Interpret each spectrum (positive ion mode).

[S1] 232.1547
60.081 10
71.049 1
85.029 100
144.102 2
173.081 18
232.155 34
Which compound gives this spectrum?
C11H22NO4, seen as [M]+: CAR 4:0. The spectrum gives chain length, not branching or attachment site. Retention time: 37 s.
Fragment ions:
232.155 C11H22NO4+ precursor
173.081 C8H13O4+ (loss of C3H9N)
144.102 C7H14NO2+ (loss of C4H8O2)
85.029 C4H5O2+
71.049 C4H7O+
60.081 C3H10N+

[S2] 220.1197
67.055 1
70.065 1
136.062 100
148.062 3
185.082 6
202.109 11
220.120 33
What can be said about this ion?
Zeatin, CC(=CCNc1nc[nH]c2ncnc1-2)CO; C10H13N5O, [M+H]+. No standard was run. Likely class: Imidazopyrimidines. Estimated probability 0.93. Retention time: 44 s.
Fragment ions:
220.120 C10H14N5O+ precursor
202.109 C10H12N5+ (loss of H2O)
185.082 C10H9N4+ (loss of H2O + NH3)
136.062 C5H6N5+ protonated adenine
Chance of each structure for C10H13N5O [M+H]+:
0.93 Zeatin, CC(=CCNc1nc[nH]c2ncnc1-2)CO
0.07 other

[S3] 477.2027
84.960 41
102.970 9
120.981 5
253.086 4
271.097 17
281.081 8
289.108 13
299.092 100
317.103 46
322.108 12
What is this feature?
Unassigned. Retention time: 84 s.

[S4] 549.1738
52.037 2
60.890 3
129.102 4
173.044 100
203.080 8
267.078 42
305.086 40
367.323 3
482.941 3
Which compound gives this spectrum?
No confident match or formula. Retention time: 32 s.

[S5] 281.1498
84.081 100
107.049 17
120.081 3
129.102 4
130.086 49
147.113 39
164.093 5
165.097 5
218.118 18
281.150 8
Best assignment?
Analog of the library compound (NCCCCC(NC(=O)Cc1ccccc1)C(=O)O); mass difference +15.9949, +O. (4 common, 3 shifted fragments) So [M+H]+ of C14H20N2O4. Likely change: an extra oxygen (hydroxylated or oxidized form). Treat the relationship as a lead only. Retention time: 59 s.
Fragment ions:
281.150 C14H21N2O4+ precursor
218.118 C13H16NO2+ (loss of CH5NO2)
147.113 C6H15N2O2+
130.086 C6H12NO2+
129.102 C6H13N2O+
107.049 C7H7O+
84.081 C5H10N+

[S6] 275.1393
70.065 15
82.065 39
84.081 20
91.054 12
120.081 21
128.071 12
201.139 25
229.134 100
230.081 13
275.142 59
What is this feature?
Unknown. Retention time: 153 s.

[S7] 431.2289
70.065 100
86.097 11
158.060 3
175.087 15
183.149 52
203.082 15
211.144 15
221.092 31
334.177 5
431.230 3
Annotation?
Likely formula C22H30N4O5 ([M+H]+, ion C22H31N4O5+). Estimated probability 0.99. Retention time: 154 s.
Fragment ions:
431.230 C22H31N4O5+ precursor
334.177 C17H24N3O4+ (loss of C5H7NO)
221.092 C11H13N2O3+
211.144 C11H19N2O2+
203.082 C11H11N2O2+
183.149 C10H19N2O+
175.087 C10H11N2O+
86.097 C5H12N+
70.065 C4H8N+

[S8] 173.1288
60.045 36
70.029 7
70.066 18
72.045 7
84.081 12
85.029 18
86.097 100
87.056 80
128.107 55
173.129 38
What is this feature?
Composition C8H17N2O2+; not identified further. May be an in-source fragment. Estimated probability 1.00. Retention time: 35 s.
Fragment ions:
173.129 C8H17N2O2+ precursor
128.107 C7H14NO+ (loss of CH3NO)
87.056 C3H7N2O+ (loss of C5H10O)
86.097 C5H12N+ (loss of C3H5NO2)
85.029 C4H5O2+ (loss of C4H12N2)
84.081 C5H10N+ (loss of C3H7NO2)
72.045 C3H6NO+
70.066 C4H8N+
70.029 C3H4NO+
60.045 C2H6NO+

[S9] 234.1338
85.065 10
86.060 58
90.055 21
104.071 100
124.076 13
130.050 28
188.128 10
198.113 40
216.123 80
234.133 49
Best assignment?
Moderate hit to Hopantenic acid, CC(C)(CO)C(O)C(=O)NCCCC(=O)O; C10H19NO5 as [M+H]+. The formula is firmer than the structure. Retention time: 62 s.
Fragment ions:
234.133 C10H20NO5+ precursor
216.123 C10H18NO4+ (loss of H2O)
198.113 C10H16NO3+ (loss of 2 H2O)
130.050 C5H8NO3+
104.071 C4H10NO2+
86.060 C4H8NO+
85.065 C5H9O+

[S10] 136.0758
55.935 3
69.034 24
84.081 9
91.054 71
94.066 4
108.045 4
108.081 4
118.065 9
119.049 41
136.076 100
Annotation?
Composition C8H10NO+; not identified further. Estimated probability 1.00. Retention time: 40 s.
Fragment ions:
136.076 C8H10NO+ precursor
119.049 C8H7O+ (loss of NH3)
118.065 C8H8N+ (loss of H2O)
108.081 C7H10N+ (loss of CO)
108.045 C6H6NO+ (loss of C2H4)
94.066 C6H8N+ (loss of C2H2O)
91.054 C7H7+ (loss of CH3NO)
69.034 C4H5O+ (loss of C4H5N)

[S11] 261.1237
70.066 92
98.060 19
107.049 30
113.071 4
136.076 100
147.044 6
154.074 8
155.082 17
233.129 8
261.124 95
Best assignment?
cyclo(tyrosyl-prolyl), C14H16N2O3, [M+H]+, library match (level 2). SMILES O=C1C(Cc2ccc(O)cc2)N=C(O)C2CCCN12. Retention time: 101 s.
Fragment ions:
261.124 C14H17N2O3+ precursor
233.129 C13H17N2O2+ (loss of CO)
155.082 C7H11N2O2+ (*C1N=C(O)C2CCCN2C1=O)
147.044 C9H7O2+
136.076 C8H10NO+ tyrosine immonium
113.071 C5H9N2O+
107.049 C7H7O+ hydroxybenzyl
98.060 C5H8NO+
70.066 C4H8N+ pyrrolinium (proline/pyrrolidine immonium)

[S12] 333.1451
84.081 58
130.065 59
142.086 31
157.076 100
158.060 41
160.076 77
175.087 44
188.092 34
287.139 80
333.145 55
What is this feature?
Likely formula C17H20N2O5 ([M+H]+, ion C17H21N2O5+). Estimated probability 0.77. Retention time: 41 s.
Fragment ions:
333.145 C17H21N2O5+ precursor
287.139 C16H19N2O3+ (loss of CH2O2)
188.092 C8H14NO4+
175.087 C10H11N2O+
160.076 C10H10NO+
158.060 C10H8NO+
157.076 C10H9N2+
142.086 C7H12NO2+
130.065 C9H8N+
84.081 C5H10N+
Chance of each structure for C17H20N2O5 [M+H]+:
0.12 CC(C)CC1(C(=O)O)NC(C(=O)O)CC12C(=O)Nc1ccccc12 (in silico)
0.88 other

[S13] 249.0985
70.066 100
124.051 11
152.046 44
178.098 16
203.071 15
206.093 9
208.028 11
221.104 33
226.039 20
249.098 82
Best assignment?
Composition C11H13N4O3+; not identified further. Estimated probability 0.98. Retention time: 61 s.
Fragment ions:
249.098 C11H13N4O3+ precursor
221.104 C10H13N4O2+ (loss of CO)
206.093 C10H12N3O2+ (loss of HNCO)
178.098 C9H12N3O+ (loss of C2HNO2)
152.046 C6H6N3O2+ (loss of C5H7NO)
124.051 C5H6N3O+
70.066 C4H8N+

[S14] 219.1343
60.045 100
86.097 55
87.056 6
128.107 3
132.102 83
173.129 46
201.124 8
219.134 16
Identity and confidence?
Serylleucine, C9H18N2O4, [M+H]+, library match (level 2). SMILES CC(C)CC(NC(=O)C(N)CO)C(=O)O A positional isomer or stereoisomer could give the same spectrum. Retention time: 35 s.
Fragment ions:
219.134 C9H19N2O4+ precursor
201.124 C9H17N2O3+ (loss of H2O)
173.129 C8H17N2O2+ (loss of CH2O2)
132.102 C6H14NO2+ (loss of C3H5NO2)
128.107 C7H14NO+ (loss of C2H5NO3)
87.056 C3H7N2O+
86.097 C5H12N+
60.045 C2H6NO+

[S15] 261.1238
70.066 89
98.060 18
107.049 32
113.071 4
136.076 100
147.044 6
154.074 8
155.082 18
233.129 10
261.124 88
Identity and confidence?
Putatively cyclo(tyrosyl-prolyl) (C14H16N2O3, [M+H]+): O=C1C(Cc2ccc(O)cc2)N=C(O)C2CCCN12. Retention time: 81 s.
Fragment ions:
261.124 C14H17N2O3+ precursor
233.129 C13H17N2O2+ (loss of CO)
155.082 C7H11N2O2+ (*C1N=C(O)C2CCCN2C1=O)
147.044 C9H7O2+
136.076 C8H10NO+ tyrosine immonium
113.071 C5H9N2O+
107.049 C7H7O+ hydroxybenzyl
98.060 C5H8NO+
70.066 C4H8N+ pyrrolinium (proline/pyrrolidine immonium)

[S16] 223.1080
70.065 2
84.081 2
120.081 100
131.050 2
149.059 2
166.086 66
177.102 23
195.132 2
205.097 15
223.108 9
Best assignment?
Putatively Glycyl-L-phenylalanine (C11H14N2O3, [M+H]+): NCC(=O)NC(Cc1ccccc1)C(=O)O No standard was run, so an isomer is possible. Retention time: 50 s.
Fragment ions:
223.108 C11H15N2O3+ precursor
205.097 C11H13N2O2+ (loss of H2O)
177.102 C10H13N2O+ (loss of CH2O2)
166.086 C9H12NO2+ (*NC(Cc1ccccc1)C(=O)O)
149.059 C9H9O2+ (*C(Cc1ccccc1)C(=O)O)
131.050 C9H7O+ (loss of C2H8N2O2)
120.081 C8H10N+ phenylalanine immonium

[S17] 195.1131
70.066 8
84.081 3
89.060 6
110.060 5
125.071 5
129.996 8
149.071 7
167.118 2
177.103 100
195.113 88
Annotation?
Composition C10H15N2O2+; not identified further. Estimated probability 0.99. Retention time: 31 s.
Fragment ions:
195.113 C10H15N2O2+ precursor
177.103 C10H13N2O+ (loss of H2O)
149.071 C8H9N2O+ (loss of C2H6O)
125.071 C6H9N2O+ (loss of C4H6O)
110.060 C6H8NO+ (loss of C4H7NO)
70.066 C4H8N+

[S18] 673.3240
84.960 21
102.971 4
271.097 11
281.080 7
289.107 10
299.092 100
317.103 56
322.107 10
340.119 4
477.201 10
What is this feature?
Unknown. Retention time: 85 s.

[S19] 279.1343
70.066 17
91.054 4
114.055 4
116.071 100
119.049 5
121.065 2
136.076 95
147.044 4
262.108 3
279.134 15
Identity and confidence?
tyrosyl-proline, C14H18N2O4, [M+H]+, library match (level 2). SMILES NC(Cc1ccc(O)cc1)C(=O)N1CCCC1C(=O)O Regioisomers cannot be ruled out by MS2. Retention time: 37 s.
Fragment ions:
279.134 C14H19N2O4+ precursor
262.108 C14H16NO4+ (loss of NH3)
147.044 C9H7O2+
136.076 C8H10NO+ tyrosine immonium
121.065 C8H9O+
119.049 C8H7O+
116.071 C5H10NO2+ (*N1CCCC1C(=O)O)
114.055 C5H8NO2+ (*N1CCCC1C(=O)O)
91.054 C7H7+ benzyl/tropylium
70.066 C4H8N+ pyrrolinium (proline/pyrrolidine immonium)

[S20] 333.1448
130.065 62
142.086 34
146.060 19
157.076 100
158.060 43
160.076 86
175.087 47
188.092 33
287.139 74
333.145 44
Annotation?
Likely formula C17H20N2O5 ([M+H]+, ion C17H21N2O5+). Estimated probability 0.77. Retention time: 122 s.
Fragment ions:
333.145 C17H21N2O5+ precursor
287.139 C16H19N2O3+ (loss of CH2O2)
188.092 C8H14NO4+
175.087 C10H11N2O+
160.076 C10H10NO+
158.060 C10H8NO+
157.076 C10H9N2+
146.060 C9H8NO+
142.086 C7H12NO2+
130.065 C9H8N+
Chance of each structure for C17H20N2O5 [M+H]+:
0.12 CC(C)CC1(C(=O)O)NC(C(=O)O)CC12C(=O)Nc1ccccc12 (in silico)
0.88 other

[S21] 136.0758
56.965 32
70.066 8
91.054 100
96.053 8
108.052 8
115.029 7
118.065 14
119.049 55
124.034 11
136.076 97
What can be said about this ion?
Composition C8H10NO+; not identified further. Estimated probability 1.00. Retention time: 85 s.
Fragment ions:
136.076 C8H10NO+ precursor
119.049 C8H7O+ (loss of NH3)
118.065 C8H8N+ (loss of H2O)
91.054 C7H7+ (loss of CH3NO)
70.066 C4H8N+ (loss of C4H2O)

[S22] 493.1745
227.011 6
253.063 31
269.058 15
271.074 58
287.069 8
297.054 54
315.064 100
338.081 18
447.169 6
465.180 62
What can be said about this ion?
Not annotated. Retention time: 86 s.

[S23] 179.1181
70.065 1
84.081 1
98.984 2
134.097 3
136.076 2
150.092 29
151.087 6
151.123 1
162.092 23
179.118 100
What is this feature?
Composition C10H15N2O+; not identified further. Estimated probability 1.00. Retention time: 44 s.
Fragment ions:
179.118 C10H15N2O+ precursor
162.092 C10H12NO+ (loss of NH3)
151.123 C9H15N2+ (loss of CO)
151.087 C8H11N2O+ (loss of C2H4)
150.092 C9H12NO+ (loss of CH3N)
136.076 C8H10NO+ (loss of C2H5N)
134.097 C9H12N+ (loss of CH3NO)
84.081 C5H10N+ (loss of C5H5NO)
70.065 C4H8N+

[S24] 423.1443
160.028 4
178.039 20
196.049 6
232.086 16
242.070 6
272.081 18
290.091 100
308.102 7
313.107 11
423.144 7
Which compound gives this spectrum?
Not annotated. Retention time: 66 s.

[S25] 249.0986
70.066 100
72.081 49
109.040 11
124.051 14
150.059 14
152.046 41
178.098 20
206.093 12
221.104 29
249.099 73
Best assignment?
Composition C11H13N4O3+; not identified further. Estimated probability 0.98. Retention time: 41 s.
Fragment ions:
249.099 C11H13N4O3+ precursor
221.104 C10H13N4O2+ (loss of CO)
206.093 C10H12N3O2+ (loss of HNCO)
178.098 C9H12N3O+ (loss of C2HNO2)
152.046 C6H6N3O2+ (loss of C5H7NO)
124.051 C5H6N3O+
109.040 C5H5N2O+
70.066 C4H8N+

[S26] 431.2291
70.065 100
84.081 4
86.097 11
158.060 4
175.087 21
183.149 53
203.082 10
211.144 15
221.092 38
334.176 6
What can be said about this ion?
Likely formula C22H30N4O5 ([M+H]+, ion C22H31N4O5+). Estimated probability 0.99. Retention time: 133 s.
Fragment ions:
334.176 C17H24N3O4+ (loss of C5H7NO)
221.092 C11H13N2O3+
211.144 C11H19N2O2+
203.082 C11H11N2O2+
183.149 C10H19N2O+
175.087 C10H11N2O+
86.097 C5H12N+
70.065 C4H8N+

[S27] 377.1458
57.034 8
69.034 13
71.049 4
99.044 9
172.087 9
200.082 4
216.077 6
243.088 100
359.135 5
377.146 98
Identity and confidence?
Level 2: Riboflavin | C17H20N4O6 | [M+H]+ | Cc1cc2nc3c(=O)[nH]c(=O)nc-3n(CC(O)C(O)C(O)CO)c2cc1C. Retention time: 150 s.
Fragment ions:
377.146 C17H21N4O6+ precursor
359.135 C17H19N4O5+ (loss of H2O)
243.088 C12H11N4O2+ (*n1c2nc(=O)[nH]c(=O)c-2nc2cc(C)c(C)cc21)
216.077 C11H10N3O2+
200.082 C11H10N3O+
172.087 C10H10N3+
99.044 C5H7O2+
71.049 C4H7O+
69.034 C4H5O+
57.034 C3H5O+

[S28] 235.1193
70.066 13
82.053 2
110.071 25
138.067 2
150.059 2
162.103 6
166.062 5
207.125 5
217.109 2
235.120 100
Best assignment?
[M+H]+, C11H14N4O2, C(c1cnc[nH]1)C1NC(=O)C2CCCN2C1=O, Cyclo(his-pro) [level 2] A positional isomer or stereoisomer could give the same spectrum. Retention time: 39 s.
Fragment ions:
235.120 C11H15N4O2+ precursor
217.109 C11H13N4O+ (loss of H2O)
207.125 C10H15N4O+ (loss of CO)
166.062 C7H8N3O2+ (loss of C4H7N)
162.103 C9H12N3+ (loss of C2H3NO2)
138.067 C6H8N3O+ (loss of C5H7NO)
110.071 C5H8N3+
70.066 C4H8N+

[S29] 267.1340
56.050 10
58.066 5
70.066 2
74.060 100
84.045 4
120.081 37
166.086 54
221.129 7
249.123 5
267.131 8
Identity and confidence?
Neutral formula C13H18N2O4 ([M+H]+); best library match H-Thr-Phe-OH, SMILES CC(O)C(N)C(=O)NC(Cc1ccccc1)C(=O)O. Retention time: 52 s.
Fragment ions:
249.123 C13H17N2O3+ (loss of H2O)
221.129 C12H17N2O2+ (loss of CH2O2)
166.086 C9H12NO2+ (*NC(Cc1ccccc1)C(=O)O)
120.081 C8H10N+ phenylalanine immonium
84.045 C4H6NO+
74.060 C3H8NO+
70.066 C4H8N+
58.066 C3H8N+
56.050 C3H6N+

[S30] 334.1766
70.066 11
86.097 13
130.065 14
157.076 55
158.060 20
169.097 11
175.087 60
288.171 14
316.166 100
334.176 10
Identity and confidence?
Likely formula C17H23N3O4 ([M+H]+, ion C17H24N3O4+). Estimated probability 0.98. Retention time: 147 s.
Fragment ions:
334.176 C17H24N3O4+ precursor
316.166 C17H22N3O3+ (loss of H2O)
288.171 C16H22N3O2+ (loss of CH2O2)
175.087 C10H11N2O+
169.097 C8H13N2O2+
158.060 C10H8NO+
157.076 C10H9N2+
130.065 C9H8N+
86.097 C5H12N+
70.066 C4H8N+
Chance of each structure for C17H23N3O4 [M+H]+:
0.09 CC(C)CC(NC(=O)C(N)CC1C(=O)Nc2ccccc21)C(=O)O
0.06 CCC(C)C(NC(=O)C1CC2(O)c3ccccc3NC2N1)C(=O)O (in silico)
0.03 CC(C)CC(NC(=O)C1CC2(O)c3ccccc3NC2N1)C(=O)O (in silico)
0.82 other

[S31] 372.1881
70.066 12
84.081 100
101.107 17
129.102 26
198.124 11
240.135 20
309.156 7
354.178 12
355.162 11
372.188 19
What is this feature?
Composition C15H26N5O6+; not identified further. Estimated probability 0.98. Retention time: 142 s.
Fragment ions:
372.188 C15H26N5O6+ precursor
355.162 C15H23N4O6+ (loss of NH3)
354.178 C15H24N5O5+ (loss of H2O)
309.156 C14H21N4O4+ (loss of CH5NO2)
240.135 C11H18N3O3+
198.124 C9H16N3O2+
129.102 C6H13N2O+
101.107 C5H13N2+
84.081 C5H10N+
70.066 C4H8N+

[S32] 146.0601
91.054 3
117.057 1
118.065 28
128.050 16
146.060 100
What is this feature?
Composition C9H8NO+; not identified further. Estimated probability 1.00. Retention time: 123 s.
Fragment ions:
146.060 C9H8NO+ precursor
128.050 C9H6N+ (loss of H2O)
118.065 C8H8N+ (loss of CO)
91.054 C7H7+ (loss of C2HNO)

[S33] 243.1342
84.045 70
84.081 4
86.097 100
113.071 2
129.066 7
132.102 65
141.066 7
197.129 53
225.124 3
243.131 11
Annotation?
Composition C11H19N2O4+; not identified further. Likely class: Carboxylic acids and derivatives. Estimated probability 1.00. Retention time: 38 s.
Fragment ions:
243.131 C11H19N2O4+ precursor
197.129 C10H17N2O2+ (loss of CH2O2)
141.066 C6H9N2O2+
132.102 C6H14NO2+
129.066 C5H9N2O2+
86.097 C5H12N+
84.081 C5H10N+
84.045 C4H6NO+

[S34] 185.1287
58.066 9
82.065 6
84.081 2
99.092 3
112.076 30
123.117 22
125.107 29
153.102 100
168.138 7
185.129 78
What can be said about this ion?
Composition C9H17N2O2+; not identified further. Estimated probability 0.99. Retention time: 22 s.
Fragment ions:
185.129 C9H17N2O2+ precursor
153.102 C8H13N2O+ (loss of CH4O)
125.107 C7H13N2+ (loss of C2H4O2)
112.076 C6H10NO+ (loss of C3H7NO)
82.065 C5H8N+
58.066 C3H8N+

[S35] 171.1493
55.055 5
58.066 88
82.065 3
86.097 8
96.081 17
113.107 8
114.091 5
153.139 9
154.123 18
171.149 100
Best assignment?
Likely formula C9H18N2O ([M+H]+, ion C9H19N2O+). Estimated probability 0.98. Retention time: 22 s.
Fragment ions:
171.149 C9H19N2O+ precursor
154.123 C9H16NO+ (loss of NH3)
153.139 C9H17N2+ (loss of H2O)
114.091 C6H12NO+ (loss of C3H7N)
113.107 C6H13N2+ (loss of C3H6O)
96.081 C6H10N+ (loss of C3H9NO)
86.097 C5H12N+ (loss of C4H7NO)
58.066 C3H8N+
55.055 C4H7+
Chance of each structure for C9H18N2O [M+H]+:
0.38 CC1(C)CC(=NO)CC(C)(C)N1
0.62 other

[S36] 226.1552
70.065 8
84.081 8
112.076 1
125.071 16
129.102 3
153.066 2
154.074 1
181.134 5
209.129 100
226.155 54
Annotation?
Composition C11H20N3O2+; not identified further. Estimated probability 0.99. Retention time: 145 s.
Fragment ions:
226.155 C11H20N3O2+ precursor
209.129 C11H17N2O2+ (loss of NH3)
181.134 C10H17N2O+ (loss of CH3NO)
125.071 C6H9N2O+
84.081 C5H10N+
70.065 C4H8N+

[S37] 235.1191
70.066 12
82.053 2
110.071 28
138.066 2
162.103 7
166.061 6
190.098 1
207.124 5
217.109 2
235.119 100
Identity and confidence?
[M+H]+, C11H14N4O2, O=C1NC(Cc2cnc[nH]2)C(=O)N2CCCC12, Cyclo(his-pro) [level 2]. Retention time: 18 s.
Fragment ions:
235.119 C11H15N4O2+ precursor
217.109 C11H13N4O+ (loss of H2O)
207.124 C10H15N4O+ (loss of CO)
190.098 C10H12N3O+ (loss of CH3NO)
166.061 C7H8N3O2+ (loss of C4H7N)
162.103 C9H12N3+ (loss of C2H3NO2)
138.066 C6H8N3O+ (loss of C5H7NO)
110.071 C5H8N3+
70.066 C4H8N+

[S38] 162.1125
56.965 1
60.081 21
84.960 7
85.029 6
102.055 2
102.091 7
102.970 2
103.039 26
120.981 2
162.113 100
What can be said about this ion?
Composition C7H16NO3+; not identified further. Estimated probability 1.00. Retention time: 19 s.
Fragment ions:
162.113 C7H16NO3+ precursor
103.039 C4H7O3+ (loss of C3H9N)
102.091 C5H12NO+ (loss of C2H4O2)
102.055 C4H8NO2+ (loss of C3H8O)
85.029 C4H5O2+ (loss of C3H11NO)
60.081 C3H10N+

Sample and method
Source given for the study: Bacteria
MS platform: Q Exactive
Strain: JB182
Treatment: iron added
Project: Cheese culture extracts 20190516
